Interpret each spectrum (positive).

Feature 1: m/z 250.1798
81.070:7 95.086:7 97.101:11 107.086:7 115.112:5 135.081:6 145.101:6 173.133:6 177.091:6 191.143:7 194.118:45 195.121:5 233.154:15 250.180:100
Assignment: Peaks explained: 233.154 C15H21O2+, 194.118 C11H16NO2+, 97.101 C7H13+. The ion is C15H24NO2+. Confidence 1.00. Eluted at 8.8 min.

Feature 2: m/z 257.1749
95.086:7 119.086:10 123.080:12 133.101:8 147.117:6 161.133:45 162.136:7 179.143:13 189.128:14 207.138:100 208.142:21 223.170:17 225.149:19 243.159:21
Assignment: Assigned ions: 207.138 C13H19O2+, 161.133 C12H17+. C14H25O4+; most likely C14H24O4 as [M+H]+. No structure assigned. Confidence 0.94. Eluted at 9.2 min.

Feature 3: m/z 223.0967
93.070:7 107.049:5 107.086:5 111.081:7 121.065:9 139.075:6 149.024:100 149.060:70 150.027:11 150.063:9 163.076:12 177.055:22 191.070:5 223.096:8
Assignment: Main product ions: 177.055 C10H9O3+, 163.076 C10H11O2+, 149.060 C9H9O2+, 149.024 C8H5O3+. The ion is C12H15O4+. Confidence 1.00. Eluted at 9.1 min.

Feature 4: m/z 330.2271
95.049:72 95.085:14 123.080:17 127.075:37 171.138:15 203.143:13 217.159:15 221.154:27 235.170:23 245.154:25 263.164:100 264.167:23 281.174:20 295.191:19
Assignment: C17H32NO5+; most likely C17H28O5 as [M+NH4]+. No structure assigned. Confidence 0.95. Eluted at 8.8 min.

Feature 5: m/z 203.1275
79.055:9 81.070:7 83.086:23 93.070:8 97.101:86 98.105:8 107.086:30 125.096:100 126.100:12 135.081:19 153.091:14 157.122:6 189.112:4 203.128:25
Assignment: The ion is C10H19O4+. Possibly formed in the source. Confidence 1.00. Eluted at 9.2 min.

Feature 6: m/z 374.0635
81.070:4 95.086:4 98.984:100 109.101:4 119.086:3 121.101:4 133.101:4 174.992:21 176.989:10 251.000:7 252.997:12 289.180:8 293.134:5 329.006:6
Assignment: No annotation. Eluted at 9.3 min.

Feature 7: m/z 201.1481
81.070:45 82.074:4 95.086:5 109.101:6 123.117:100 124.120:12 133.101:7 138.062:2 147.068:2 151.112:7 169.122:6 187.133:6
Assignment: Fragments: 123.117 C9H15+, 81.070 C6H9+. C11H21O3+; most likely C11H20O3 as [M+H]+. No structure assigned. Confidence 0.94. Eluted at 8.6 min.

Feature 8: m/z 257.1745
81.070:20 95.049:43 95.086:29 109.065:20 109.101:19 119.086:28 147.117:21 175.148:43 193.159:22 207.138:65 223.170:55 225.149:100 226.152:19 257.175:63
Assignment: The ion is C14H25O4+. Confidence 1.00. Eluted at 8.6 min.

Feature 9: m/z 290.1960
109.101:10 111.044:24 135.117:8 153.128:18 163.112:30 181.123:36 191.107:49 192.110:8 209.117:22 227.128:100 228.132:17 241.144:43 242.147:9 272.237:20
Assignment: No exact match. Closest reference: 4-Oxododecanedioic acid, O=C(O)CCCCCCCC(=O)CCC(=O)O ([M+NH4]+ 262.1649), shifted by +28.0313 (+C2H4). Formula C14H24O5, [M+NH4]+. The link is tentative. Eluted at 9.2 min.

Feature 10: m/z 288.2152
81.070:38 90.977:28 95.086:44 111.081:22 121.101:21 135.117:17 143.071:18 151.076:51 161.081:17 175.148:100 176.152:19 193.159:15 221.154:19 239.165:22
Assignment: C15H30NO4+; most likely C15H26O4 as [M+NH4]+. No structure assigned. Confidence 0.94. Eluted at 8.6 min.

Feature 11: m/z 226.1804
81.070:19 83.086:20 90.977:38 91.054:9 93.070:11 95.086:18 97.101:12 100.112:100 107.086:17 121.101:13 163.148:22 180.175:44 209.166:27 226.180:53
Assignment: The ion is C13H24NO2+. Confidence 0.99. Eluted at 9.1 min.

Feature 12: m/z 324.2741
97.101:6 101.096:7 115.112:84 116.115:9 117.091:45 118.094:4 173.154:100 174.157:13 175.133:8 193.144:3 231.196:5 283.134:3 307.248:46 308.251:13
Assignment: C16H38NO5+; most likely C16H34O5 as [M+NH4]+. No structure assigned. Confidence 0.98. Eluted at 9.0 min.
Structure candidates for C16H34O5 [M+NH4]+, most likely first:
  CCCCOCC(C)OCC(C)OCC(C)OCC(C)O: 0.45
  3-[3-[3-(3-butoxypropoxy)propoxy]propoxy]propan-1-ol, CCCCOCCCOCCCOCCCOCCCO: 0.16
  2-[2-[2-(2-butoxypropoxy)propoxy]propoxy]propan-1-ol, CCCCOC(C)COC(C)COC(C)COC(C)CO: 0.04
  not listed: 0.35

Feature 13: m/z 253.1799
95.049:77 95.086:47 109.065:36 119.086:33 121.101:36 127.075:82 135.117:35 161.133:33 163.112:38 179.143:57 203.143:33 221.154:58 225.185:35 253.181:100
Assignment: The ion is C15H25O3+. Confidence 1.00. Eluted at 8.7 min.

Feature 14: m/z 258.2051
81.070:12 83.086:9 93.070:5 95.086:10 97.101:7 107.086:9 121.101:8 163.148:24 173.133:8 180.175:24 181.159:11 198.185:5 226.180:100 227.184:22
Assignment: C14H28NO3+; most likely C14H27NO3 as [M+H]+. No structure assigned. Confidence 0.99. Eluted at 9.1 min.
Structure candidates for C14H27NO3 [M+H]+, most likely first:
  COC(=O)CCCCCCCCCCCC(N)=O (in silico): 0.09
  14-amino-14-oxotetradecanoic acid, NC(=O)CCCCCCCCCCCCC(=O)O (in silico): 0.03
  not listed: 0.88

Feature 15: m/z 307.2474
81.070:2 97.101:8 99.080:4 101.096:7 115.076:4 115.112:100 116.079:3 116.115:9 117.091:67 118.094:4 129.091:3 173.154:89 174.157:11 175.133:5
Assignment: Assigned ions: 173.154 C10H21O2+, 115.112 C7H15O+. C16H35O5+; most likely C16H34O5 as [M+H]+. No structure assigned. Likely class: Organooxygen compounds. Confidence 0.97. Eluted at 9.0 min.

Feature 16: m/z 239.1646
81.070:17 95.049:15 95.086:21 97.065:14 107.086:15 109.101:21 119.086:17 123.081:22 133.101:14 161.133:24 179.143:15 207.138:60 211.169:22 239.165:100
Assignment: Assigned ions: 207.138 C13H19O2+, 161.133 C12H17+. The ion is C14H23O3+. Confidence 1.00. Eluted at 9.0 min.

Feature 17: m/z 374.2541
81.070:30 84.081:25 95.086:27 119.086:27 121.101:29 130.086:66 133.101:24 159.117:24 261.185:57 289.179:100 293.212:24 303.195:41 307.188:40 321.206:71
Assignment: The ion is C19H36NO6+. Confidence 0.99. Eluted at 9.1 min.

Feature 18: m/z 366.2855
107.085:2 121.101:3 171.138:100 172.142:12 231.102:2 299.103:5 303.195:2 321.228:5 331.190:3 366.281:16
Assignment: C18H40NO6+; most likely C18H36O6 as [M+NH4]+. No structure assigned. Confidence 0.92. Eluted at 8.7 min.
Structure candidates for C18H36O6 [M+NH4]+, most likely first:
  2-[2-[2-(2-ethoxyethoxy)ethoxy]ethoxy]ethyl octanoate, CCCCCCCC(=O)OCCOCCOCCOCCOCC: 0.50
  CCCCC(CC)C(=O)OCCOCCOCCOCCOCC: 0.14
  not listed: 0.36

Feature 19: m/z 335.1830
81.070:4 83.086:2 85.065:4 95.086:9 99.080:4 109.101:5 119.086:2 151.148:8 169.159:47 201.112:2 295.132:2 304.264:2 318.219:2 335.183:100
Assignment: Peaks explained: 169.159 C11H21O+, 151.148 C11H19+, 95.086 C7H11+. C17H28NaO5+; most likely C17H28O5 as [M+Na]+. No structure assigned. Confidence 0.98. Eluted at 8.7 min.

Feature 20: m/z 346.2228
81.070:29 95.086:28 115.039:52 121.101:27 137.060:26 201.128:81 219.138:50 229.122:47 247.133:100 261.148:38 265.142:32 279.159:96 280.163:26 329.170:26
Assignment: C17H32NO6+; most likely C17H28O6 as [M+NH4]+. No structure assigned. Confidence 0.93. Eluted at 8.6 min.

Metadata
Source given for the study: environmental samples
Instrument: Q Exactive
Preparation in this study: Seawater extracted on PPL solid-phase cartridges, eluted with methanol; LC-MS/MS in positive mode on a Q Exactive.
Material: seawater dissolved organic matter
Extract: PPL solid-phase extraction
Method: positive mode
Title: Marine DOM Hawaii K-Bay Survey
